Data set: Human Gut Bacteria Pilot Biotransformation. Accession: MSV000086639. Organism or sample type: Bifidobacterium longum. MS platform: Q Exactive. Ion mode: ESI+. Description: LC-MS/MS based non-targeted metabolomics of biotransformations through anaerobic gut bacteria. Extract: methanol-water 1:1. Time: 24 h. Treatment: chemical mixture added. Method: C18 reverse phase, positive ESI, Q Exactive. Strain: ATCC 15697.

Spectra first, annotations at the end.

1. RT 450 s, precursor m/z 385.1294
strong (>30%): 137.0601 [C8H9O2+] 177.0551 [C10H9O3+]
medium (5-30%): 70.0658 91.8885 145.0288 [C9H5O2+] 151.0392 [C8H7O3+] 199.0397 [C12H7O3+] 207.0661 [C11H11O4+] 215.0697 219.0659 [C12H11O4+] 249.0759 [C13H13O5+] 339.1238 [C20H19O5+]
weak (<5%): 117.0337 [C8H5O+] 175.0753 [C11H11O2+] 243.0661 [C14H11O4+]
2. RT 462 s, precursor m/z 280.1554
strong (>30%): 120.0813 [C8H10N+]
medium (5-30%): 166.0868 [C9H12NO2+] 234.1494 [C14H20NO2+]
3. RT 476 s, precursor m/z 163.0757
strong (>30%): 105.0341 [C7H5O+]
medium (5-30%): 107.0498 [C7H7O+] 135.0809 [C9H11O+] 163.0757 [precursor]
4. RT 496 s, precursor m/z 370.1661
strong (>30%): 137.0601 [C8H9O2+] 177.0551 [C10H9O3+] 370.1657 [precursor]
medium (5-30%): 145.0288 [C9H5O2+] 220.0974 [C12H14NO3+]
5. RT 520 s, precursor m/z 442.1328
strong (>30%): 147.0444 [C9H7O2+] 177.0551 [C10H9O3+] 292.0644 [C14H14NO4S+] 297.1125 [C18H17O4+] 322.0750 [C15H16NO5S+]
medium (5-30%): 119.0497 [C8H7O+] 126.0013 [C5H4NOS+] 137.0599 [C8H9O2+] 145.0288 [C9H5O2+] 146.0274 [C5H8NO2S+] 146.0602 [C9H8NO+] 148.0764 [C9H10NO+] 172.0066 [C6H6NO3S+] 173.0604 [C11H9O2+] 178.0866 [C10H12NO2+] 188.0711 [C11H10NO2+] 218.0820 [C12H12NO3+] 250.0543 [C12H12NO3S+] 255.1021 [C16H15O3+] 280.0642 [C13H14NO4S+] 442.1336 [precursor]
weak (<5%): 107.0497 [C7H7O+] 222.0760 [C11H12NO4+]
6. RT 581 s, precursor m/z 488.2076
strong (>30%): 147.0444 [C9H7O2+] 177.0552 [C10H9O3+]
medium (5-30%): 91.0551 [C7H7+] 107.0498 [C7H7O+] 119.0497 [C8H7O+] 137.0601 [C8H9O2+] 145.0289 [C9H5O2+] 206.1183 [C12H16NO2+] 342.1709 [C20H24NO4+] 488.2081 [precursor]
7. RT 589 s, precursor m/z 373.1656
strong (>30%): 137.0601 [C8H9O2+]
medium (5-30%): 177.0914 [C11H13O2+] 179.0706 [C10H11O3+]
8. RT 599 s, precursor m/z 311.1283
strong (>30%): 107.0498 [C7H7O+] 147.0444 [C9H7O2+]
medium (5-30%): 172.9527 205.0863 [C12H13O3+] 311.1281 [precursor]
9. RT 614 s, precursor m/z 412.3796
strong (>30%): 255.2321 [C16H31O2+] 312.2906 [C19H38NO2+] 412.3795 [precursor]
medium (5-30%): 57.0708 [C4H9+] 62.0610 [C2H8NO+] 85.0655 [C5H9O+] 91.8880 102.0923 [C5H12NO+] 272.2591 [C16H34NO2+]
weak (<5%): 84.0815 [C5H10N+] 123.1170 [C9H15+] 138.8602
10. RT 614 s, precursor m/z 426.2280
strong (>30%): 137.0601 [C8H9O2+] 177.0551 [C10H9O3+] 426.2286 [precursor]
medium (5-30%): 145.0289 [C9H5O2+] 210.2223 250.1815 [C15H24NO2+] 276.1606 [C16H22NO3+]
11. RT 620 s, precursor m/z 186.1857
strong (>30%): 186.1857 [precursor]
medium (5-30%): 57.0707 [C4H9+] 88.0764 [C4H10NO+] 102.0918 [C5H12NO+] 116.1076 [C6H14NO+]
weak (<5%): 69.0709 [C5H9+] 70.0660 [C4H8N+] 72.0814 [C4H10N+] 74.0609 [C3H8NO+] 81.0705 [C6H9+] 98.0969 [C6H12N+] 115.1239 130.0575 176.0702
12. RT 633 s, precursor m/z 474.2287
strong (>30%): 137.0601 [C8H9O2+] 145.0288 [C9H5O2+] 177.0551 [C10H9O3+] 474.2291 [precursor]
medium (5-30%): 105.0705 [C8H9+] 298.1819 [C19H24NO2+] 324.1605 [C20H22NO3+]
weak (<5%): 117.0341 [C8H5O+] 188.1080 [C12H14NO+]
13. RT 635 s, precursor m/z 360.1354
strong (>30%): 185.0715 [C11H9N2O+] 213.0661 [C12H9N2O2+] 314.1296 [C20H16N3O+] 360.1349 [precursor]
medium (5-30%): 296.1190 [C20H14N3+]
weak (<5%): 169.0765 [C11H9N2+]
14. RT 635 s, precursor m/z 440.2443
strong (>30%): 137.0601 [C8H9O2+] 177.0551 [C10H9O3+] 440.2447 [precursor]
medium (5-30%): 145.0290 [C9H5O2+] 264.1970 [C16H26NO2+] 290.1752 [C17H24NO3+]
weak (<5%): 154.1235 [C9H16NO+]
15. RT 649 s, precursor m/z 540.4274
strong (>30%): 102.0920 [C5H12NO+] 123.1171 [C9H15+] 283.2637 [C18H35O2+] 340.3218 [C21H42NO2+]
medium (5-30%): 62.0611 [C2H8NO+] 81.0707 [C6H9+] 84.0817 [C5H10N+] 281.1732 346.1482 540.4304 [precursor]
weak (<5%): 302.1482
16. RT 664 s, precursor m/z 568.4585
strong (>30%): 102.0919 [C5H12NO+] 123.1174 [C9H15+] 311.2951 [C20H39O2+] 368.3531 [C23H46NO2+]
medium (5-30%): 62.0611 [C2H8NO+] 70.0662 [C4H8N+] 81.0708 [C6H9+] 84.0819 [C5H10N+] 95.0864 [C7H11+] 568.4615 [precursor]
weak (<5%): 57.0709 [C4H9+] 394.3713
17. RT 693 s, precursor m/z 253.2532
strong (>30%): 57.0708 [C4H9+] 67.0552 [C5H7+] 71.0864 [C5H11+] 81.0708 [C6H9+] 95.0865 [C7H11+] 109.1019 [C8H13+] 123.1174 [C9H15+] 141.1279 [C9H17O+] 253.2538 [precursor]
medium (5-30%): 50.9492 55.0553 [C4H7+] 69.0710 [C5H9+] 83.0865 [C6H11+] 97.1023 [C7H13+] 115.0335 137.1331 [C10H17+] 169.1598 [C11H21O+] 184.9821 235.1198 235.2446 241.7924
18. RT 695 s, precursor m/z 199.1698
strong (>30%): 69.0708 [C5H9+] 111.1174 [C8H15+]
medium (5-30%): 55.0552 [C4H7+]
19. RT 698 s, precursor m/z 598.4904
strong (>30%): 89.0604 133.0863
medium (5-30%): 64.9784 70.0547 176.0099 177.1128 200.9537 350.9396 371.2300 [C16H35O9+] 411.1590 440.5168 521.5193
20. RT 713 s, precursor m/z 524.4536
strong (>30%): 89.0605 133.0863 283.1754 [C12H27O7+]
medium (5-30%): 177.1134 219.0882 330.8955 450.8595
21. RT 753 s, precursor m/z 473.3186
strong (>30%): 249.0678 [C13H14O3P+] 305.1309 [C17H22O3P+] 361.1935 [C21H30O3P+] 417.2564 [C25H38O3P+]
medium (5-30%): 57.0709 [C4H9+] 473.3217 [precursor]
22. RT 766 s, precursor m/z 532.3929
strong (>30%): 375.2090 [C22H32O3P+] 431.2715 [C26H40O3P+]
medium (5-30%): 57.0708 [C4H9+] 141.8612 179.8715 234.9301 263.0843 [C14H16O3P+] 278.0279 319.1475 [C18H24O3P+] 390.1426 487.3352 [C30H48O3P+]

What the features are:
1 (385.1294): Ion formula C21H21O7+; adduct and structure open.
2 (280.1554): Ion formula C15H22NO4+; adduct and structure open. Class: Carboxylic acids and derivatives. Confidence 1.00.
3 (163.0757): Ion formula C10H11O2+; adduct and structure open. Possibly formed in the source. Confidence 1.00.
4 (370.1661): Ion formula C21H24NO5+; adduct and structure open. Confidence 0.99.
5 (442.1328): Likely formula C23H23NO6S ([M+H]+, ion C23H24NO6S+). Confidence 0.94.
6 (488.2076): Ion formula C29H30NO6+; adduct and structure open. Confidence 0.91.
7 (373.1656): Ion formula C21H25O6+; adduct and structure open. Class: Diarylheptanoids. Confidence 1.00.
8 (311.1283): Ion formula C19H19O4+; adduct and structure open. Class: Diarylheptanoids.
9 (412.3796): Likely formula C25H49NO3 ([M+H]+, ion C25H50NO3+). Class: Fatty Acyls. Confidence 0.89.
Ranked candidates for C25H49NO3 [M+H]+: CCCCCCCCCCCCCC(=O)OCCN1C(C)(C)CC(O)CC1(C)C (in silico) (18%) | something else (82%)
10 (426.2280): Ion formula C25H32NO5+; adduct and structure open.
11 (186.1857): Likely formula C11H23NO ([M+H]+, ion C11H24NO+).
12 (474.2287): Ion formula C29H32NO5+; adduct and structure open. Class: Diarylheptanoids. Confidence 0.91.
13 (360.1354): Ion formula C21H18N3O3+; adduct and structure open. Class: Carboxylic acids and derivatives.
14 (440.2443): Ion formula C26H34NO5+; adduct and structure open.
15 (540.4274): Ion formula C31H58NO6+; adduct and structure open. Class: Fatty Acyls. Confidence 0.99.
16 (568.4585): Likely formula C33H61NO6 ([M+H]+, ion C33H62NO6+). Class: Fatty Acyls. Confidence 0.97.
Ranked candidates for C33H61NO6 [M+H]+: CCCCCCCCCCCCCCCCCC(=O)OCCN1C(C)(C)CC(OC(=O)CCC(=O)O)CC1(C)C (in silico) (22%) | something else (78%)
17 (253.2532): Ion formula C17H33O+; adduct and structure open. Class: Fatty Acyls. Confidence 1.00.
18 (199.1698): Ion formula C12H23O2+; adduct and structure open.
Ranked candidates for C12H24O3 [M+H-H2O]+: CC(C)C(=O)OCC(C)(C)C(O)C(C)C (16%) | something else (84%)
19 (598.4904): Likely formula C31H64O9 ([M+NH4]+, ion C31H68NO9+). Confidence 0.90.
Ranked candidates for C31H64O9 [M+NH4]+: CCCCCCCCCCCCCCCOCCOCCOCCOCCOCCOCCOCCOCCO (26%) | CCCCCCCCCCCCCC(C)OCCOCCOCCOCCOCCOCCOCCOCCO (in silico) (5%) | CC(C)CCCC(C)CCCC(C)CCOCCOCCOCCOCCOCCOCCOCCOCCO (4%) | something else (65%)
20 (524.4536): Likely formula C28H58O7 ([M+NH4]+, ion C28H62NO7+). Confidence 0.94.
Ranked candidates for C28H58O7 [M+NH4]+: CCCCCCCCCCCCCCCCOCCOCCOCCOCCOCCOCCO (45%) | CCCCCCCCCCCCCCC(C)OCCOCCOCCOCCOCCOCCO (in silico) (4%) | something else (51%)
21 (473.3186): Likely formula C29H45O3P ([M+H]+, ion C29H46O3P+). Class: Benzene and substituted derivatives. Confidence 0.91.
Ranked candidates for C29H45O3P [M+H]+: CC(C)(C)c1ccc(OP(C)(=O)Oc2ccc(C(C)(C)C)cc2C(C)(C)C)c(C(C)(C)C)c1 (25%) | bis(2,4-ditert-butylphenyl) methyl phosphite, COP(Oc1ccc(C(C)(C)C)cc1C(C)(C)C)Oc1ccc(C(C)(C)C)cc1C(C)(C)C (14%) | Cc1cc(C(C)(C)C)c(OP(O)Oc2ccc(C(C)(C)C)cc2C(C)(C)C)c(C(C)(C)C)c1 (11%) | something else (50%)
22 (532.3929): Ion formula C32H55NO3P+; adduct and structure open. Class: Benzene and substituted derivatives. Confidence 0.98.
